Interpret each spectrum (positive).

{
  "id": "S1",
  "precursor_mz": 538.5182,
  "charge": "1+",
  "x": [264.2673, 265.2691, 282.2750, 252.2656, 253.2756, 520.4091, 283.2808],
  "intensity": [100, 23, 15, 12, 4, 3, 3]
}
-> Cer 18:1;O2/16:0, C34H67NO3, [M+H]+ (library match). Class: ceramide. Observed at 563 s.
Peak formulas, by exact mass: 264.2673 C18H34N+

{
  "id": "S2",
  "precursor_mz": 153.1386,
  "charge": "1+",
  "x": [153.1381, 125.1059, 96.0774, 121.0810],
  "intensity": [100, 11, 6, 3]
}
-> Ion formula C9H17N2+; adduct and structure open. Class: Azepanes. Confidence 0.92. Observed at 564 s.
Peak formulas, by exact mass: 125.1059 C7H13N2+ (C2H4 lost); 153.1381 C9H17N2+ (precursor)

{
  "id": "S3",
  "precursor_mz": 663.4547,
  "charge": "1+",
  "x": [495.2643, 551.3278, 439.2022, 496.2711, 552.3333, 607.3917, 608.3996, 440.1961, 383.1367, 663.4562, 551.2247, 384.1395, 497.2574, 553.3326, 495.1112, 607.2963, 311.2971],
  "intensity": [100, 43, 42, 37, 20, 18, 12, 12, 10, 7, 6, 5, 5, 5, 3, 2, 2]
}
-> Tentative: Tris(2,4-di-tert-butylphenyl)phosphate (C42H63O4P, [M+H]+), CC(C)(C)c1ccc(OP(=O)(Oc2ccc(C(C)(C)C)cc2C(C)(C)C)Oc2ccc(C(C)(C)C)cc2C(C)(C)C)c(C(C)(C)C)c1, or a close isomer. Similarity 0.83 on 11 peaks. Observed at 593 s.
Peak formulas, by exact mass: 383.1367 C22H24O4P+; 439.2022 C26H32O4P+; 495.2643 C30H40O4P+ (C12H24 lost); 551.3278 C34H48O4P+ (C8H16 lost); 607.3917 C38H56O4P+ (C4H8 lost); 663.4562 C42H64O4P+ (precursor)

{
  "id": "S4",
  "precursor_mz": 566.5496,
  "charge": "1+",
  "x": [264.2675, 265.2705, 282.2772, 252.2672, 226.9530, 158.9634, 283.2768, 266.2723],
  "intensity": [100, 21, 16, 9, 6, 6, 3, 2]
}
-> ceramide; Cer 18:1;O2/18:0; C36H71NO3; [M+H]+. Observed at 598 s.
Peak formulas, by exact mass: 252.2672 C17H34N+; 264.2675 C18H34N+; 282.2772 C18H36NO+

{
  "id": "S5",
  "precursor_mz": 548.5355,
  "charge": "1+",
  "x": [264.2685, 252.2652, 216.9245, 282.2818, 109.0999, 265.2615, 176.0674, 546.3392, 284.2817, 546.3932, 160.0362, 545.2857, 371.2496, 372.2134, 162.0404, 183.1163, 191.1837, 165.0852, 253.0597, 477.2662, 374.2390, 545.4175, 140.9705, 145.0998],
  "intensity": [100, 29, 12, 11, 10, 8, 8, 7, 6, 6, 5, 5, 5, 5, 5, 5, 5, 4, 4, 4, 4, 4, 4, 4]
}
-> ceramide; Cer 18:1;O2/18:0; C36H71NO3; [M+H-H2O]+. Observed at 598 s.
Peak formulas, by exact mass: 109.0999 C8H13+; 145.0998 C11H13+; 264.2685 C18H34N+

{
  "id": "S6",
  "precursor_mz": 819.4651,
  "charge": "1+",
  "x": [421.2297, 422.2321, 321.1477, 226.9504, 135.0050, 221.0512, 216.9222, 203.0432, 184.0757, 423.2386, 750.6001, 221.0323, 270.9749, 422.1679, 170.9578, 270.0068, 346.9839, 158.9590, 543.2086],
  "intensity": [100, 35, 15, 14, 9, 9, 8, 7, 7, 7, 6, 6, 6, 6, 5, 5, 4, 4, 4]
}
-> Ion formula C36H78NaO14P2+; adduct and structure open. Confidence 0.99. Observed at 648 s.
Peak formulas, by exact mass: 226.9504 C4H5O7P2+

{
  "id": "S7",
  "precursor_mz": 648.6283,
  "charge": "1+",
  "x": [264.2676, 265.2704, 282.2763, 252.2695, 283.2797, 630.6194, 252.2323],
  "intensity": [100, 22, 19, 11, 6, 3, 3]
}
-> Lipid: Cer 18:1;O2/24:1 (C42H81NO3, [M+H]+). Observed at 688 s.
Peak formulas, by exact mass: 252.2695 C17H34N+; 264.2676 C18H34N+; 282.2763 C18H36NO+

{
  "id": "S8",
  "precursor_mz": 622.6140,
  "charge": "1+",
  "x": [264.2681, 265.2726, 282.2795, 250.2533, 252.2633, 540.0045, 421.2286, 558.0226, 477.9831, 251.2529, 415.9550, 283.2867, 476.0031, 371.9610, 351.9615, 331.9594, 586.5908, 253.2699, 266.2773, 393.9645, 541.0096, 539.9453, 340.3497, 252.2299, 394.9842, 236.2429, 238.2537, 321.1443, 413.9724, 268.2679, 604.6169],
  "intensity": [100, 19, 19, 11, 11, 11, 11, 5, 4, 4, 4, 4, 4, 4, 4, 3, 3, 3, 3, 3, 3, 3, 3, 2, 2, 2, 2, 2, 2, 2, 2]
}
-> Lipid: Cer 18:1;O2/22:0 (C40H79NO3, [M+H]+). Observed at 692 s.
Peak formulas, by exact mass: 250.2533 C17H32N+; 264.2681 C18H34N+; 282.2795 C18H36NO+

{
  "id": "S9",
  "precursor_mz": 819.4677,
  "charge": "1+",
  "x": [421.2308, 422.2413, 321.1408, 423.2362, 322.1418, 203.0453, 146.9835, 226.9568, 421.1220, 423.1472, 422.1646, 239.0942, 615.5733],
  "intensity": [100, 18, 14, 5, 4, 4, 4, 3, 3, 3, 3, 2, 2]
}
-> Ion formula C36H78NaO14P2+; adduct and structure open. Class: Organic phosphoric acids and derivatives. Confidence 0.99. Observed at 703 s.

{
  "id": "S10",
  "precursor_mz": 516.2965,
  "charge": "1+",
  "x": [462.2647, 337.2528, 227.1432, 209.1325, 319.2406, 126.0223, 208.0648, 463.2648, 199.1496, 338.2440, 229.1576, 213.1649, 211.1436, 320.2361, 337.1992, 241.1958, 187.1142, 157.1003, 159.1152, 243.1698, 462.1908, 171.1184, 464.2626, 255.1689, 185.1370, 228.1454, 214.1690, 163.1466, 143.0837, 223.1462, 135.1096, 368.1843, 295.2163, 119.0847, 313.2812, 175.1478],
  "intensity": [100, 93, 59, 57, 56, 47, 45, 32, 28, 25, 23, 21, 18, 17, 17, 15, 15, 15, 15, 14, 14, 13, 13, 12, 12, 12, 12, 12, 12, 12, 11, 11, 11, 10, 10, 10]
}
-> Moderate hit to Taurocholic acid, CC(CCC(O)=NCCS(=O)(=O)O)C1CCC2C3C(O)CC4CC(O)CCC4(C)C3CC(O)C12C; C26H45NO7S as [M+H]+. The formula is firmer than the structure. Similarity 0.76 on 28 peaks. Observed at 739 s.
Peak formulas, by exact mass: 126.0223 C2H8NO3S+; 157.1003 C12H13+; 159.1152 C12H15+; 171.1184 C10H19S+; 175.1478 C13H19+; 185.1370 C11H21S+; 208.0648 C7H14NO4S+; 209.1325 C16H17+; 223.1462 C17H19+; 227.1432 C16H19O+; 229.1576 C16H21O+; 319.2406 C24H31+ (C2H15NO7S lost); 462.2647 C26H40NO4S+ (3 H2O lost)

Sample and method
Source given for the study: animalia
Mass spectrometer: maXis
Preparation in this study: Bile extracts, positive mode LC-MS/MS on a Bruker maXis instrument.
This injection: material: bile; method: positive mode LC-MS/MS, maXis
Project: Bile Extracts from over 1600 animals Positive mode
